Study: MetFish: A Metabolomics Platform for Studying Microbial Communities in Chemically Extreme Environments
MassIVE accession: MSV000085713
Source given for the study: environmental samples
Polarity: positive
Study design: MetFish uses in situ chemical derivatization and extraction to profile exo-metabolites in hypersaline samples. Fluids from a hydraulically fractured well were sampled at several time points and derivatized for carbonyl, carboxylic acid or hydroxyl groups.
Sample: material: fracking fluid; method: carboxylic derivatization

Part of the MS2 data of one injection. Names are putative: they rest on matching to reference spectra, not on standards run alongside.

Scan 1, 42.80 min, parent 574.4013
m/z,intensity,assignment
86.0968,45,C5H12N+
170.0961,16,C12H12N+
171.1037,9,
172.1121,6,C12H14N+
174.0911,26,C11H12NO+
202.0859,7,C12H12NO2+
234.0580,12,C12H12NO2S+
319.1465,14,C17H23N2O2S+
336.1734,100,C17H26N3O2S+
337.1761,9,
Result: Ion C33H56N3O3S+, likely [M+H]+ of C33H55N3O3S; structure open. Likely class: Naphthalenes. Confidence 0.98.
Structure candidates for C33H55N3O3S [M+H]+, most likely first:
  CCCCCCCCCCCCCCCC(=O)NCCCCCNS(=O)(=O)c1cccc2c(N(C)C)cccc12 (in silico) (0.22)
  not listed (0.78)

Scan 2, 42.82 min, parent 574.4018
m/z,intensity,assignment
84.0812,4,C5H10N+
86.0969,42,C5H12N+
170.0960,18,C12H12N+
171.1040,8,
174.0911,24,C11H12NO+
202.0858,6,C12H12NO2+
234.0578,10,C12H12NO2S+
319.1470,11,C17H23N2O2S+
336.1733,100,C17H26N3O2S+
337.1763,9,
Result: Ion C33H56N3O3S+, likely [M+H]+ of C33H55N3O3S; structure open. Confidence 0.98.
Structure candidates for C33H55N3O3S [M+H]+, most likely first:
  CCCCCCCCCCCCCCCC(=O)NCCCCCNS(=O)(=O)c1cccc2c(N(C)C)cccc12 (in silico) (0.22)
  not listed (0.78)

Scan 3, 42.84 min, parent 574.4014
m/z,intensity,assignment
86.0968,43,C5H12N+
170.0959,13,C12H12N+
171.1040,9,
174.0910,24,C11H12NO+
202.0860,7,C12H12NO2+
234.0583,9,C12H12NO2S+
319.1462,10,C17H23N2O2S+
336.1735,100,C17H26N3O2S+
337.1763,9,
Result: Ion C33H56N3O3S+, likely [M+H]+ of C33H55N3O3S; structure open. Likely class: Naphthalenes. Confidence 0.98.
Structure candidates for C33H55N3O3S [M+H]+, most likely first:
  CCCCCCCCCCCCCCCC(=O)NCCCCCNS(=O)(=O)c1cccc2c(N(C)C)cccc12 (in silico) (0.22)
  not listed (0.78)

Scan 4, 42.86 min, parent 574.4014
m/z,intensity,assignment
86.0969,43,C5H12N+
170.0963,14,C12H12N+
171.1034,7,
172.1126,5,C12H14N+
174.0911,25,C11H12NO+
202.0859,6,C12H12NO2+
234.0580,11,C12H12NO2S+
319.1472,12,C17H23N2O2S+
336.1734,100,C17H26N3O2S+
337.1763,10,
Result: Ion C33H56N3O3S+, likely [M+H]+ of C33H55N3O3S; structure open. Confidence 0.98.
Structure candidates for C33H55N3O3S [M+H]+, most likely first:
  CCCCCCCCCCCCCCCC(=O)NCCCCCNS(=O)(=O)c1cccc2c(N(C)C)cccc12 (in silico) (0.22)
  not listed (0.78)

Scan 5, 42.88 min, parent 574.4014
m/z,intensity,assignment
86.0968,45,C5H12N+
170.0961,15,C12H12N+
171.1042,7,
172.1122,5,C12H14N+
174.0910,25,C11H12NO+
202.0860,4,C12H12NO2+
234.0577,11,C12H12NO2S+
319.1466,13,C17H23N2O2S+
336.1734,100,C17H26N3O2S+
337.1766,6,
Result: Ion C33H56N3O3S+, likely [M+H]+ of C33H55N3O3S; structure open. Likely class: Naphthalenes. Confidence 0.98.
Structure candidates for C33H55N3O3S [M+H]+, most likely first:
  CCCCCCCCCCCCCCCC(=O)NCCCCCNS(=O)(=O)c1cccc2c(N(C)C)cccc12 (in silico) (0.22)
  not listed (0.78)

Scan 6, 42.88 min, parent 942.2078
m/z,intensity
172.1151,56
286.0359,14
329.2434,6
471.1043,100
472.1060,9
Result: Unknown.

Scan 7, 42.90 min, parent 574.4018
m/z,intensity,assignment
84.0811,4,C5H10N+
86.0968,42,C5H12N+
170.0961,15,C12H12N+
171.1036,7,
174.0911,28,C11H12NO+
202.0862,7,C12H12NO2+
234.0576,12,C12H12NO2S+
319.1466,11,C17H23N2O2S+
336.1733,100,C17H26N3O2S+
337.1763,7,
Result: Ion C33H56N3O3S+, likely [M+H]+ of C33H55N3O3S; structure open. Likely class: Naphthalenes. Confidence 0.98.
Structure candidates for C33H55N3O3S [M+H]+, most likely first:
  CCCCCCCCCCCCCCCC(=O)NCCCCCNS(=O)(=O)c1cccc2c(N(C)C)cccc12 (in silico) (0.22)
  not listed (0.78)

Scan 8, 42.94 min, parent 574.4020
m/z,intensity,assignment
84.0811,5,C5H10N+
86.0968,43,C5H12N+
170.0960,16,C12H12N+
171.1041,8,
174.0912,26,C11H12NO+
202.0861,6,C12H12NO2+
234.0580,11,C12H12NO2S+
319.1469,12,C17H23N2O2S+
336.1734,100,C17H26N3O2S+
337.1767,8,
Result: Ion C33H56N3O3S+, likely [M+H]+ of C33H55N3O3S; structure open. Confidence 0.98.
Structure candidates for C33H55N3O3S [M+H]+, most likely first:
  CCCCCCCCCCCCCCCC(=O)NCCCCCNS(=O)(=O)c1cccc2c(N(C)C)cccc12 (in silico) (0.22)
  not listed (0.78)

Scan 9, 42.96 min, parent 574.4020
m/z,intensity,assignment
84.0812,5,C5H10N+
86.0969,44,C5H12N+
170.0961,14,C12H12N+
171.1039,9,
174.0911,25,C11H12NO+
202.0860,6,C12H12NO2+
234.0577,10,C12H12NO2S+
319.1465,12,C17H23N2O2S+
336.1735,100,C17H26N3O2S+
337.1761,7,
Result: Ion C33H56N3O3S+, likely [M+H]+ of C33H55N3O3S; structure open. Likely class: Naphthalenes. Confidence 0.98.
Structure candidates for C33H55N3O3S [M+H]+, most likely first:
  CCCCCCCCCCCCCCCC(=O)NCCCCCNS(=O)(=O)c1cccc2c(N(C)C)cccc12 (in silico) (0.22)
  not listed (0.78)

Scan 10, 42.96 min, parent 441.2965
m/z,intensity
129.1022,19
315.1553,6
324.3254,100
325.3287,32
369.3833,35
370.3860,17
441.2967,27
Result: No annotation.

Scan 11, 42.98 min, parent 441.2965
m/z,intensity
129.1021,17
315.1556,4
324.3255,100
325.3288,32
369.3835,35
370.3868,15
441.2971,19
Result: No annotation.

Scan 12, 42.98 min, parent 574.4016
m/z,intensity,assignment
84.0810,5,C5H10N+
86.0969,46,C5H12N+
170.0960,17,C12H12N+
171.1040,8,
174.0911,24,C11H12NO+
202.0862,6,C12H12NO2+
234.0576,11,C12H12NO2S+
319.1468,13,C17H23N2O2S+
336.1735,100,C17H26N3O2S+
337.1760,7,
Result: Ion C33H56N3O3S+, likely [M+H]+ of C33H55N3O3S; structure open. Confidence 0.98.
Structure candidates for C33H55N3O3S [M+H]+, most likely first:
  CCCCCCCCCCCCCCCC(=O)NCCCCCNS(=O)(=O)c1cccc2c(N(C)C)cccc12 (in silico) (0.22)
  not listed (0.78)

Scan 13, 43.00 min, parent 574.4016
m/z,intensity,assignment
84.0813,5,C5H10N+
86.0968,49,C5H12N+
170.0963,16,C12H12N+
171.1043,8,
174.0909,29,C11H12NO+
202.0862,7,C12H12NO2+
234.0580,12,C12H12NO2S+
319.1454,12,
336.1734,100,C17H26N3O2S+
337.1771,9,
Result: Ion C33H56N3O3S+, likely [M+H]+ of C33H55N3O3S; structure open. Likely class: Naphthalenes. Confidence 0.98.
Structure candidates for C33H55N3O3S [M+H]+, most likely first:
  CCCCCCCCCCCCCCCC(=O)NCCCCCNS(=O)(=O)c1cccc2c(N(C)C)cccc12 (in silico) (0.22)
  not listed (0.78)

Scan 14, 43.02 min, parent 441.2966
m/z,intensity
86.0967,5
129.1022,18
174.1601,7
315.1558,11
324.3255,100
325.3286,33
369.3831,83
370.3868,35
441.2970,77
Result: No confident match or formula.

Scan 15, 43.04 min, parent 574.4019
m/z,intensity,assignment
84.0811,5,C5H10N+
86.0968,46,C5H12N+
170.0960,18,C12H12N+
171.1040,8,
174.0910,26,C11H12NO+
202.0859,8,C12H12NO2+
234.0576,13,C12H12NO2S+
319.1471,12,C17H23N2O2S+
336.1733,100,C17H26N3O2S+
337.1762,8,
Result: Ion C33H56N3O3S+, likely [M+H]+ of C33H55N3O3S; structure open. Confidence 0.98.
Structure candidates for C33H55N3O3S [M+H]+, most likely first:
  CCCCCCCCCCCCCCCC(=O)NCCCCCNS(=O)(=O)c1cccc2c(N(C)C)cccc12 (in silico) (0.22)
  not listed (0.78)

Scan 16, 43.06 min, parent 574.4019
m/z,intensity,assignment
86.0968,42,C5H12N+
170.0959,14,C12H12N+
171.1039,8,
174.0910,22,C11H12NO+
202.0858,6,C12H12NO2+
234.0574,10,C12H12NO2S+
319.1469,11,C17H23N2O2S+
336.1733,100,C17H26N3O2S+
337.1768,7,
Result: Ion C33H56N3O3S+, likely [M+H]+ of C33H55N3O3S; structure open. Likely class: Naphthalenes. Confidence 0.98.
Structure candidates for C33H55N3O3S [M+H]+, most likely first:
  CCCCCCCCCCCCCCCC(=O)NCCCCCNS(=O)(=O)c1cccc2c(N(C)C)cccc12 (in silico) (0.22)
  not listed (0.78)

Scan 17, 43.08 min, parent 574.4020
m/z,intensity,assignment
84.0814,5,C5H10N+
86.0968,46,C5H12N+
170.0959,15,C12H12N+
171.1033,9,
172.1114,5,C12H14N+
174.0911,27,C11H12NO+
234.0579,12,C12H12NO2S+
319.1463,13,C17H23N2O2S+
336.1733,100,C17H26N3O2S+
337.1760,9,
Result: Ion C33H56N3O3S+, likely [M+H]+ of C33H55N3O3S; structure open. Likely class: Naphthalenes. Confidence 0.98.
Structure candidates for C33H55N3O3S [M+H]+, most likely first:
  CCCCCCCCCCCCCCCC(=O)NCCCCCNS(=O)(=O)c1cccc2c(N(C)C)cccc12 (in silico) (0.22)
  not listed (0.78)

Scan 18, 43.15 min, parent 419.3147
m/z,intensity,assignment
57.0706,46,C4H9+
69.0705,4,C5H9+
71.0861,100,C5H11+
85.1016,55,C6H13+
136.0503,38,
149.0232,56,C8H5O3+
Result: Ion formula C26H43O4+; adduct and structure open. Likely class: Benzene and substituted derivatives. Confidence 1.00.

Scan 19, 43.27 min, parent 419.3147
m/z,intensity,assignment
57.0706,50,C4H9+
69.0704,6,C5H9+
71.0860,100,C5H11+
83.0857,6,C6H11+
85.1016,52,C6H13+
97.1013,7,C7H13+
136.0505,38,
149.0231,63,C8H5O3+
Result: Ion formula C26H43O4+; adduct and structure open. Likely class: Benzene and substituted derivatives. Confidence 1.00.

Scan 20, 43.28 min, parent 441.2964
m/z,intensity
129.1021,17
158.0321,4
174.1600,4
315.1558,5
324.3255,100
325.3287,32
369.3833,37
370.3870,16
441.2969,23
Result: No confident match or formula.

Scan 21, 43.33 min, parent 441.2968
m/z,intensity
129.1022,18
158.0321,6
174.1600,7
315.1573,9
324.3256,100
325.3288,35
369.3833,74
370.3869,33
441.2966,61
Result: Unknown.

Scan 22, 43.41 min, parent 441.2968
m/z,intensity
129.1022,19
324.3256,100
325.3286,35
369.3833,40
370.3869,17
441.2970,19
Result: No confident match or formula.

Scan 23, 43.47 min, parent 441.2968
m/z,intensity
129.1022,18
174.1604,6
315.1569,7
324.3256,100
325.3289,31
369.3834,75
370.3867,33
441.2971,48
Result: No confident match or formula.

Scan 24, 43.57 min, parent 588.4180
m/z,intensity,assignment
86.0968,44,C5H12N+
170.0960,13,C12H12N+
171.1040,6,
174.0911,24,C11H12NO+
202.0861,5,C12H12NO2+
234.0576,11,C12H12NO2S+
319.1473,11,
336.1733,100,C17H26N3O2S+
337.1764,7,
Result: Ion C34H58N3O3S+, likely [M+H]+ of C34H57N3O3S; structure open. Likely class: Naphthalenes. Confidence 0.97.
Structure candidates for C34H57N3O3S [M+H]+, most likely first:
  CCCCCCCCCCCCCCCCC(=O)NCCCCCNS(=O)(=O)c1cccc2c(N(C)C)cccc12 (in silico) (0.22)
  not listed (0.78)

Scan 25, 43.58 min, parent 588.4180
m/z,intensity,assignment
86.0969,43,C5H12N+
170.0961,14,C12H12N+
171.1041,8,
174.0911,25,C11H12NO+
202.0859,6,C12H12NO2+
234.0580,11,C12H12NO2S+
319.1468,11,
336.1735,100,C17H26N3O2S+
337.1771,7,
Result: Ion C34H58N3O3S+, likely [M+H]+ of C34H57N3O3S; structure open. Likely class: Naphthalenes. Confidence 0.97.
Structure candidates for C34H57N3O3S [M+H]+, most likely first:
  CCCCCCCCCCCCCCCCC(=O)NCCCCCNS(=O)(=O)c1cccc2c(N(C)C)cccc12 (in silico) (0.22)
  not listed (0.78)

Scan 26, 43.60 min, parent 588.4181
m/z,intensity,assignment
84.0812,4,C5H10N+
86.0968,45,C5H12N+
170.0961,18,C12H12N+
171.1040,8,
174.0910,28,C11H12NO+
202.0860,7,C12H12NO2+
234.0579,11,C12H12NO2S+
319.1470,13,
336.1734,100,C17H26N3O2S+
337.1761,8,
Result: Ion C34H58N3O3S+, likely [M+H]+ of C34H57N3O3S; structure open. Confidence 0.97.
Structure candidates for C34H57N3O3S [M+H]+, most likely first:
  CCCCCCCCCCCCCCCCC(=O)NCCCCCNS(=O)(=O)c1cccc2c(N(C)C)cccc12 (in silico) (0.22)
  not listed (0.78)

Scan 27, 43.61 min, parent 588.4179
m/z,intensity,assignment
86.0969,44,C5H12N+
170.0960,19,C12H12N+
171.1038,8,
174.0911,25,C11H12NO+
202.0860,5,C12H12NO2+
234.0580,11,C12H12NO2S+
319.1469,11,
336.1734,100,C17H26N3O2S+
337.1758,8,
Result: Ion C34H58N3O3S+, likely [M+H]+ of C34H57N3O3S; structure open. Likely class: Naphthalenes. Confidence 0.97.
Structure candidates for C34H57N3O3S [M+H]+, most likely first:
  CCCCCCCCCCCCCCCCC(=O)NCCCCCNS(=O)(=O)c1cccc2c(N(C)C)cccc12 (in silico) (0.22)
  not listed (0.78)

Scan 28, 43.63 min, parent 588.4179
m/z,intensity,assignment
84.0813,4,C5H10N+
86.0968,45,C5H12N+
170.0961,20,C12H12N+
171.1039,9,
174.0911,23,C11H12NO+
202.0860,6,C12H12NO2+
234.0580,11,C12H12NO2S+
319.1468,12,
336.1734,100,C17H26N3O2S+
337.1765,6,
Result: Ion C34H58N3O3S+, likely [M+H]+ of C34H57N3O3S; structure open. Likely class: Naphthalenes. Confidence 0.97.
Structure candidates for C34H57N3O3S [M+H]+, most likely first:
  CCCCCCCCCCCCCCCCC(=O)NCCCCCNS(=O)(=O)c1cccc2c(N(C)C)cccc12 (in silico) (0.22)
  not listed (0.78)

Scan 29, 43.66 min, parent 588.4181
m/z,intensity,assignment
84.0812,4,C5H10N+
86.0968,43,C5H12N+
170.0961,19,C12H12N+
171.1042,8,
174.0910,23,C11H12NO+
202.0857,5,C12H12NO2+
234.0577,11,C12H12NO2S+
319.1465,13,C17H23N2O2S+
336.1734,100,C17H26N3O2S+
337.1765,7,
Result: Ion C34H58N3O3S+, likely [M+H]+ of C34H57N3O3S; structure open. Likely class: Naphthalenes. Confidence 0.97.
Structure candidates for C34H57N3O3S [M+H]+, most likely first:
  CCCCCCCCCCCCCCCCC(=O)NCCCCCNS(=O)(=O)c1cccc2c(N(C)C)cccc12 (in silico) (0.22)
  not listed (0.78)

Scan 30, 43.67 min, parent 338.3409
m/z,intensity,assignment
57.0705,60,C4H9+
69.0704,69,C5H9+
71.0861,61,C5H11+
81.0703,51,C6H9+
83.0860,100,C6H11+
95.0859,56,C7H11+
97.1015,95,C7H13+
111.1169,47,C8H15+
121.1013,40,C9H13+
135.1168,48,C10H15+
Result: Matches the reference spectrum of FA 22:1 amide: C22H43NO, ion [M+H]+.

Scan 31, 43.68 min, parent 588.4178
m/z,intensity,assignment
84.0813,5,C5H10N+
86.0968,46,C5H12N+
170.0961,24,C12H12N+
171.1039,8,
174.0910,21,C11H12NO+
202.0860,5,C12H12NO2+
234.0580,12,C12H12NO2S+
319.1468,11,
336.1733,100,C17H26N3O2S+
337.1764,7,
Result: Ion C34H58N3O3S+, likely [M+H]+ of C34H57N3O3S; structure open. Likely class: Naphthalenes. Confidence 0.97.
Structure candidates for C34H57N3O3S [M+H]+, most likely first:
  CCCCCCCCCCCCCCCCC(=O)NCCCCCNS(=O)(=O)c1cccc2c(N(C)C)cccc12 (in silico) (0.22)
  not listed (0.78)

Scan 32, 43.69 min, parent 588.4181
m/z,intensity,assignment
84.0812,5,C5H10N+
86.0968,47,C5H12N+
170.0960,20,C12H12N+
171.1040,8,
174.0911,25,C11H12NO+
202.0860,7,C12H12NO2+
234.0578,11,C12H12NO2S+
319.1471,14,
336.1733,100,C17H26N3O2S+
337.1764,7,
Result: Ion C34H58N3O3S+, likely [M+H]+ of C34H57N3O3S; structure open. Likely class: Naphthalenes. Confidence 0.97.
Structure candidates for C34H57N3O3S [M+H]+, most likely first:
  CCCCCCCCCCCCCCCCC(=O)NCCCCCNS(=O)(=O)c1cccc2c(N(C)C)cccc12 (in silico) (0.22)
  not listed (0.78)

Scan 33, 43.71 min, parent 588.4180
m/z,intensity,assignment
86.0968,44,C5H12N+
170.0961,22,C12H12N+
171.1040,7,
172.1119,4,C12H14N+
174.0911,22,C11H12NO+
202.0856,5,C12H12NO2+
234.0578,12,C12H12NO2S+
319.1469,13,
336.1734,100,C17H26N3O2S+
337.1767,9,
Result: Ion C34H58N3O3S+, likely [M+H]+ of C34H57N3O3S; structure open. Likely class: Naphthalenes. Confidence 0.97.
Structure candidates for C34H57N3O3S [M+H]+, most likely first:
  CCCCCCCCCCCCCCCCC(=O)NCCCCCNS(=O)(=O)c1cccc2c(N(C)C)cccc12 (in silico) (0.22)
  not listed (0.78)

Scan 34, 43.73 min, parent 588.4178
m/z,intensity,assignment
84.0812,5,C5H10N+
86.0969,50,C5H12N+
170.0961,24,C12H12N+
171.1041,7,
174.0911,25,C11H12NO+
202.0860,6,C12H12NO2+
234.0577,13,C12H12NO2S+
319.1469,12,
336.1734,100,C17H26N3O2S+
337.1765,7,
Result: Ion C34H58N3O3S+, likely [M+H]+ of C34H57N3O3S; structure open. Likely class: Naphthalenes. Confidence 0.97.
Structure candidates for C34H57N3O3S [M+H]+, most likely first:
  CCCCCCCCCCCCCCCCC(=O)NCCCCCNS(=O)(=O)c1cccc2c(N(C)C)cccc12 (in silico) (0.22)
  not listed (0.78)

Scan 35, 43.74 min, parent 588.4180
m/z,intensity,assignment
86.0969,41,C5H12N+
170.0960,13,C12H12N+
171.1038,7,
174.0911,19,C11H12NO+
202.0860,4,C12H12NO2+
234.0582,10,C12H12NO2S+
319.1469,11,
336.1734,100,C17H26N3O2S+
337.1762,8,
Result: Ion C34H58N3O3S+, likely [M+H]+ of C34H57N3O3S; structure open. Likely class: Naphthalenes. Confidence 0.97.
Structure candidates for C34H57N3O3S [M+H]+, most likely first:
  CCCCCCCCCCCCCCCCC(=O)NCCCCCNS(=O)(=O)c1cccc2c(N(C)C)cccc12 (in silico) (0.22)
  not listed (0.78)

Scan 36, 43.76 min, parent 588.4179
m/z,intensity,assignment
86.0969,43,C5H12N+
170.0961,18,C12H12N+
171.1039,7,
174.0911,25,C11H12NO+
202.0859,6,C12H12NO2+
234.0578,12,C12H12NO2S+
319.1469,12,
336.1734,100,C17H26N3O2S+
337.1765,7,
Result: Ion C34H58N3O3S+, likely [M+H]+ of C34H57N3O3S; structure open. Likely class: Naphthalenes. Confidence 0.97.
Structure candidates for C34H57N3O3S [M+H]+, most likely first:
  CCCCCCCCCCCCCCCCC(=O)NCCCCCNS(=O)(=O)c1cccc2c(N(C)C)cccc12 (in silico) (0.22)
  not listed (0.78)

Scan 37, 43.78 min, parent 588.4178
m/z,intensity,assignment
86.0968,40,C5H12N+
170.0959,14,C12H12N+
171.1039,8,
174.0911,23,C11H12NO+
202.0860,5,C12H12NO2+
234.0579,10,C12H12NO2S+
319.1471,11,
336.1735,100,C17H26N3O2S+
337.1767,8,
Result: Ion C34H58N3O3S+, likely [M+H]+ of C34H57N3O3S; structure open. Confidence 0.97.
Structure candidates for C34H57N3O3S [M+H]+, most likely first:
  CCCCCCCCCCCCCCCCC(=O)NCCCCCNS(=O)(=O)c1cccc2c(N(C)C)cccc12 (in silico) (0.22)
  not listed (0.78)

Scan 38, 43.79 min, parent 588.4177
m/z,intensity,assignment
86.0968,46,C5H12N+
170.0961,19,C12H12N+
171.1040,8,
174.0910,26,C11H12NO+
202.0858,7,C12H12NO2+
234.0578,12,C12H12NO2S+
319.1469,13,
336.1734,100,C17H26N3O2S+
337.1764,8,
Result: Ion C34H58N3O3S+, likely [M+H]+ of C34H57N3O3S; structure open. Likely class: Naphthalenes. Confidence 0.97.
Structure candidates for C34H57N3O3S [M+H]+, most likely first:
  CCCCCCCCCCCCCCCCC(=O)NCCCCCNS(=O)(=O)c1cccc2c(N(C)C)cccc12 (in silico) (0.22)
  not listed (0.78)
